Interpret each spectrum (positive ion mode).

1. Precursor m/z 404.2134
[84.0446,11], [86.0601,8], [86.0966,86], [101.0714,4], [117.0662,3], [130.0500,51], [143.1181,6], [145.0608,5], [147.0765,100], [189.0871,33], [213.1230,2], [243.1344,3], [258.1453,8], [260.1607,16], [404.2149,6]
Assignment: C16H30N5O7+; most likely C16H29N5O7 as [M+H]+. No structure assigned. Class: Polypeptides. (p = 1.00). Retention time: 34 s.
Structure candidates for C16H29N5O7 [M+H]+, most likely first: CC(C)CC(NC(=O)CNC(=O)C(N)CO)C(=O)NC(CCC(N)=O)C(=O)O (in silico): 0.16; none of these: 0.84
Peak formulas, by exact mass: 84.0446 C4H6NO+; 86.0601 C4H8NO+; 86.0966 C5H12N+; 101.0714 C4H9N2O+; 130.0500 C5H8NO3+; 143.1181 C7H15N2O+; 145.0608 C5H9N2O3+; 147.0765 C5H11N2O3+; 189.0871 C7H13N2O4+; 258.1453 C11H20N3O4+; 260.1607 C11H22N3O4+; 404.2149 C16H30N5O7+ (precursor)

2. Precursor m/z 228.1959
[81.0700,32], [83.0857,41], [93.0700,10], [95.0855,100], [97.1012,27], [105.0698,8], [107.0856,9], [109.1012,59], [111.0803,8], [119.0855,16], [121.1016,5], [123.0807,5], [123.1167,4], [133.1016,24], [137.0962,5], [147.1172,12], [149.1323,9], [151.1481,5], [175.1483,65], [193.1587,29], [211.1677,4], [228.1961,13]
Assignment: Ion formula C13H26NO2+; adduct and structure open. Class: Fatty Acyls. (p = 1.00). Retention time: 243 s.
Peak formulas, by exact mass: 81.0700 C6H9+; 83.0857 C6H11+; 93.0700 C7H9+; 95.0855 C7H11+; 97.1012 C7H13+; 105.0698 C8H9+; 107.0856 C8H11+; 109.1012 C8H13+; 111.0803 C7H11O+; 119.0855 C9H11+; 121.1016 C9H13+; 123.0807 C8H11O+; 123.1167 C9H15+; 133.1016 C10H13+; 147.1172 C11H15+; 149.1323 C11H17+; 151.1481 C11H19+; 175.1483 C13H19+; 193.1587 C13H21O+; 228.1961 C13H26NO2+ (precursor)

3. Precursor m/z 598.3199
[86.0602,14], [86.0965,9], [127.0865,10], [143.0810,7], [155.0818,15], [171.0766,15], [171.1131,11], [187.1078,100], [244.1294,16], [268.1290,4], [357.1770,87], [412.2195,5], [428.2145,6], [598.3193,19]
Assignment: C26H44N7O9+; most likely C26H43N7O9 as [M+H]+. No structure assigned. Class: Polypeptides. (p = 0.91). Retention time: 86 s.
Peak formulas, by exact mass: 86.0602 C4H8NO+; 86.0965 C5H12N+; 127.0865 C6H11N2O+; 143.0810 C6H11N2O2+; 155.0818 C7H11N2O2+; 171.0766 C7H11N2O3+; 171.1131 C8H15N2O2+; 187.1078 C8H15N2O3+; 244.1294 C10H18N3O4+; 357.1770 C15H25N4O6+; 412.2195 C18H30N5O6+; 428.2145 C18H30N5O7+; 598.3193 C26H44N7O9+ (precursor)

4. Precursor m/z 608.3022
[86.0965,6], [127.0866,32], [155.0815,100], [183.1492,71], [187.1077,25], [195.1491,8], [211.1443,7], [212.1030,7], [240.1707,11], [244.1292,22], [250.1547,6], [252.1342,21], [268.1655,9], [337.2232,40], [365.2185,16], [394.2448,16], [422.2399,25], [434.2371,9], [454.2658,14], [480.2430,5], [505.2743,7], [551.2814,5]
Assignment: C25H43N7NaO9+; most likely C25H43N7O9 as [M+Na]+. No structure assigned. Another ion of the same compound would help confirm this. (p = 0.90). Retention time: 117 s.
Peak formulas, by exact mass: 86.0965 C5H12N+; 127.0866 C6H11N2O+; 155.0815 C7H11N2O2+; 183.1492 C10H19N2O+; 187.1077 C8H15N2O3+; 195.1491 C11H19N2O+; 211.1443 C11H19N2O2+; 212.1030 C9H14N3O3+; 240.1707 C12H22N3O2+; 250.1547 C13H20N3O2+; 252.1342 C12H18N3O3+; 268.1655 C13H22N3O3+; 365.2185 C18H29N4O4+; 454.2658 C21H36N5O6+; 480.2430 C20H35N5NaO7+; 505.2743 C22H38N6NaO6+

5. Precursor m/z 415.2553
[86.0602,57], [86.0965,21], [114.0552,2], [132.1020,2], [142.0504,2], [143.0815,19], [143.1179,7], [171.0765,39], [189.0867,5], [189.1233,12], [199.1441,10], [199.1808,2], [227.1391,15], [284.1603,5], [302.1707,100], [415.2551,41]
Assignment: C19H35N4O6+; most likely C19H34N4O6 as [M+H]+. No structure assigned. Class: Carboxylic acids and derivatives. (p = 1.00). Retention time: 137 s.
Peak formulas, by exact mass: 86.0602 C4H8NO+; 86.0965 C5H12N+; 143.0815 C6H11N2O2+; 143.1179 C7H15N2O+; 171.0765 C7H11N2O3+; 189.0867 C7H13N2O4+; 189.1233 C8H17N2O3+; 199.1441 C10H19N2O2+; 227.1391 C11H19N2O3+; 284.1603 C13H22N3O4+; 302.1707 C13H24N3O5+; 415.2551 C19H35N4O6+ (precursor)

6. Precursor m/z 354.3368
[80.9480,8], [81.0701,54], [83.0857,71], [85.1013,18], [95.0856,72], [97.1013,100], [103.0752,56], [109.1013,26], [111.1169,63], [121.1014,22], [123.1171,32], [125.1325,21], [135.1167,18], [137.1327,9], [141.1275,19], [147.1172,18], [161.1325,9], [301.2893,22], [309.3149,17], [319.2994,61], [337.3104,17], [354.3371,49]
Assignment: Ion formula C22H44NO2+; adduct and structure open. (p = 0.96). Retention time: 339 s.
Peak formulas, by exact mass: 81.0701 C6H9+; 83.0857 C6H11+; 85.1013 C6H13+; 95.0856 C7H11+; 97.1013 C7H13+; 103.0752 C5H11O2+; 109.1013 C8H13+; 111.1169 C8H15+; 121.1014 C9H13+; 123.1171 C9H15+; 125.1325 C9H17+; 135.1167 C10H15+; 137.1327 C10H17+; 141.1275 C9H17O+; 147.1172 C11H15+; 161.1325 C12H17+; 301.2893 C22H37+; 309.3149 C21H41O+; 319.2994 C22H39O+; 337.3104 C22H41O2+; 354.3371 C22H44NO2+ (precursor)

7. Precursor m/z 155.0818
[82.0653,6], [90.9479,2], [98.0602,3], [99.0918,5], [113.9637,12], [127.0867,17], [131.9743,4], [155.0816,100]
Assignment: Ion formula C7H11N2O2+; adduct and structure open. Class: Carboxylic acids and derivatives. Possibly formed in the source. (p = 1.00). Retention time: 31 s.
Peak formulas, by exact mass: 82.0653 C5H8N+; 98.0602 C5H8NO+; 99.0918 C5H11N2+; 127.0867 C6H11N2O+; 155.0816 C7H11N2O2+ (precursor)

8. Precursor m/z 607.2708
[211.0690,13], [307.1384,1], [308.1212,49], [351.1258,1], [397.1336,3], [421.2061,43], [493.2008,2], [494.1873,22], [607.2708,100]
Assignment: C25H40N6NaO10+; most likely C25H40N6O10 as [M+Na]+. No structure assigned. (p = 0.95). Retention time: 112 s.
Peak formulas, by exact mass: 211.0690 C7H12N2NaO4+; 308.1212 C12H19N3NaO5+; 397.1336 C14H22N4NaO8+; 493.2008 C19H30N6NaO8+; 607.2708 C25H40N6NaO10+ (precursor)

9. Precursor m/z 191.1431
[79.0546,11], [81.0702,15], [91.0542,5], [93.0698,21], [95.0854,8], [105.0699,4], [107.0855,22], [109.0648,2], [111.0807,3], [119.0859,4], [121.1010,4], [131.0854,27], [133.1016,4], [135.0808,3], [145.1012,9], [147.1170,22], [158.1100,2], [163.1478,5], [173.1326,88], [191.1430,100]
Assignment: Ion formula C13H19O+; adduct and structure open. (p = 1.00). Retention time: 346 s.
Peak formulas, by exact mass: 79.0546 C6H7+; 81.0702 C6H9+; 91.0542 C7H7+; 93.0698 C7H9+; 95.0854 C7H11+; 105.0699 C8H9+; 107.0855 C8H11+; 119.0859 C9H11+; 121.1010 C9H13+; 131.0854 C10H11+; 133.1016 C10H13+; 145.1012 C11H13+; 147.1170 C11H15+; 163.1478 C12H19+; 173.1326 C13H17+; 191.1430 C13H19O+ (precursor)

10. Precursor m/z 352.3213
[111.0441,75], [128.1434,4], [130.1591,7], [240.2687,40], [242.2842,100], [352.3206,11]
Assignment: Ion formula C22H42NO2+; adduct and structure open. (p = 1.00). Retention time: 341 s.
Peak formulas, by exact mass: 111.0441 C6H7O2+; 130.1591 C8H20N+; 240.2687 C16H34N+; 242.2842 C16H36N+; 352.3206 C22H42NO2+ (precursor)

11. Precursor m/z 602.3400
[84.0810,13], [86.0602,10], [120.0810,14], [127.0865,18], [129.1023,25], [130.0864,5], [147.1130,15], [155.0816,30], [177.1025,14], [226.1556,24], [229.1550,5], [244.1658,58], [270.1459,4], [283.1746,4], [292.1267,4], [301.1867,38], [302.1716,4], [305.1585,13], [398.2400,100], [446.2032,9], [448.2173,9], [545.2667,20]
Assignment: Formula only (level 4): C27H47N5O10, [M+H]+. Retention time: 104 s.
Peak formulas, by exact mass: 84.0810 C5H10N+; 86.0602 C4H8NO+; 120.0810 C8H10N+; 127.0865 C6H11N2O+; 129.1023 C6H13N2O+; 130.0864 C6H12NO2+; 147.1130 C6H15N2O2+; 155.0816 C7H11N2O2+; 177.1025 C10H13N2O+; 226.1556 C11H20N3O2+; 229.1550 C11H21N2O3+; 244.1658 C11H22N3O3+; 301.1867 C13H25N4O4+; 302.1716 C13H24N3O5+; 398.2400 C18H32N5O5+; 446.2032 C20H32NO10+; 448.2173 C20H34NO10+

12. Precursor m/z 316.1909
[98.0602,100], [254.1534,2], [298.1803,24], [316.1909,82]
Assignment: Ion formula C19H26NO3+; adduct and structure open. (p = 1.00). Retention time: 180 s.
Peak formulas, by exact mass: 98.0602 C5H8NO+; 298.1803 C19H24NO2+; 316.1909 C19H26NO3+ (precursor)

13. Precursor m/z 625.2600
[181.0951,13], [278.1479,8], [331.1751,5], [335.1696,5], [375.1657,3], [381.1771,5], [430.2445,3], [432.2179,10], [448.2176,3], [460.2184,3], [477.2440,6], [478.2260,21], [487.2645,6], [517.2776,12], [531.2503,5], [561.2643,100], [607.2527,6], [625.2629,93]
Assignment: C31H36ClF2N8O2+ fits the precursor and fragments; [M+H]+ of C31H35ClF2N8O2. Structure not assigned. Retention time: 63 s.
Peak formulas, by exact mass: 278.1479 C14H23ClF2N+; 432.2179 C28H26N5+; 478.2260 C28H33ClN3O2+; 487.2645 C25H33F2N6O2+; 517.2776 C29H33F2N7+•; 561.2643 C30H35ClFN8+; 607.2527 C31H34ClF2N8O+; 625.2629 C31H36ClF2N8O2+ (precursor)

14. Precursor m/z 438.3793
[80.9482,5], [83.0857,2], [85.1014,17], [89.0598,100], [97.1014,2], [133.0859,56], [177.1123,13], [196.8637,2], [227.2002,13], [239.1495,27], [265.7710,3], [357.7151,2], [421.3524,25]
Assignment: C23H52NO6+; most likely C23H48O6 as [M+NH4]+. No structure assigned. Class: Organooxygen compounds. (p = 0.97). Retention time: 336 s.
Structure candidates for C23H48O6 [M+NH4]+, most likely first: 2-[2-[2-[2-(2-tridecoxyethoxy)ethoxy]ethoxy]ethoxy]ethanol, CCCCCCCCCCCCCOCCOCCOCCOCCOCCO: 0.30; none of these: 0.70
Peak formulas, by exact mass: 85.1014 C6H13+; 227.2002 C14H27O2+; 239.1495 C10H23O6+; 421.3524 C23H49O6+

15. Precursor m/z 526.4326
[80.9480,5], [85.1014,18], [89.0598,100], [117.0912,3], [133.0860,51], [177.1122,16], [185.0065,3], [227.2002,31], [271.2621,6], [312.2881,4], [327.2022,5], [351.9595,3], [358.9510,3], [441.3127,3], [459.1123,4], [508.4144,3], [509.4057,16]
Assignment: C27H60NO8+; most likely C27H56O8 as [M+NH4]+. No structure assigned. Class: Organooxygen compounds. (p = 0.94). Retention time: 335 s.
Structure candidates for C27H56O8 [M+NH4]+, most likely first: CCCCCCCCCCCCCOCCOCCOCCOCCOCCOCCOCCO: 0.45; CC(C)CCCCCCCCCCOCCOCCOCCOCCOCCOCCOCCO: 0.06; none of these: 0.49
Peak formulas, by exact mass: 85.1014 C6H13+; 227.2002 C14H27O2+; 327.2022 C14H31O8+; 509.4057 C27H57O8+

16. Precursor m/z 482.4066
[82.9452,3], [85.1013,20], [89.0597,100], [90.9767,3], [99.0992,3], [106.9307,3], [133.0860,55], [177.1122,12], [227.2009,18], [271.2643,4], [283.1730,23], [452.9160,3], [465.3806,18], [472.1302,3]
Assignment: C25H56NO7+; most likely C25H52O7 as [M+NH4]+. No structure assigned. Class: Organooxygen compounds. (p = 0.96). Retention time: 336 s.
Structure candidates for C25H52O7 [M+NH4]+, most likely first: CCCCCCCCCCCCCOCCOCCOCCOCCOCCOCCO: 0.30; CC(C)CCCCCCCCCCOCCOCCOCCOCCOCCOCCO: 0.09; none of these: 0.61
Peak formulas, by exact mass: 85.1013 C6H13+; 227.2009 C14H27O2+

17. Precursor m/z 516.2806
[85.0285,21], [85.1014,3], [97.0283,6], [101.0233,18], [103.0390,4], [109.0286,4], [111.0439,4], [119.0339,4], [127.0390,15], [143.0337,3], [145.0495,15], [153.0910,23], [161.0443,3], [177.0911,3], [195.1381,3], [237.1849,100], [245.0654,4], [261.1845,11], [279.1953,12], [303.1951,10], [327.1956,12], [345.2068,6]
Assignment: C25H42NO10+; most likely C25H38O10 as [M+NH4]+. No structure assigned. (p = 0.97). Retention time: 243 s.
Peak formulas, by exact mass: 85.0285 C4H5O2+; 97.0283 C5H5O2+; 101.0233 C4H5O3+; 103.0390 C4H7O3+; 119.0339 C4H7O4+; 127.0390 C6H7O3+; 145.0495 C6H9O4+; 153.0910 C9H13O2+; 237.1849 C15H25O2+; 245.0654 C10H13O7+; 261.1845 C17H25O2+; 279.1953 C17H27O3+; 303.1951 C19H27O3+

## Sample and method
Organism: Pseudomonas sp. 1606 and Bacillus
MS platform: Q Exactive
Preparation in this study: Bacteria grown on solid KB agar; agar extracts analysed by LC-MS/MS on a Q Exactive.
Time: 24 h
Project: Pseud Bac interaction
Repository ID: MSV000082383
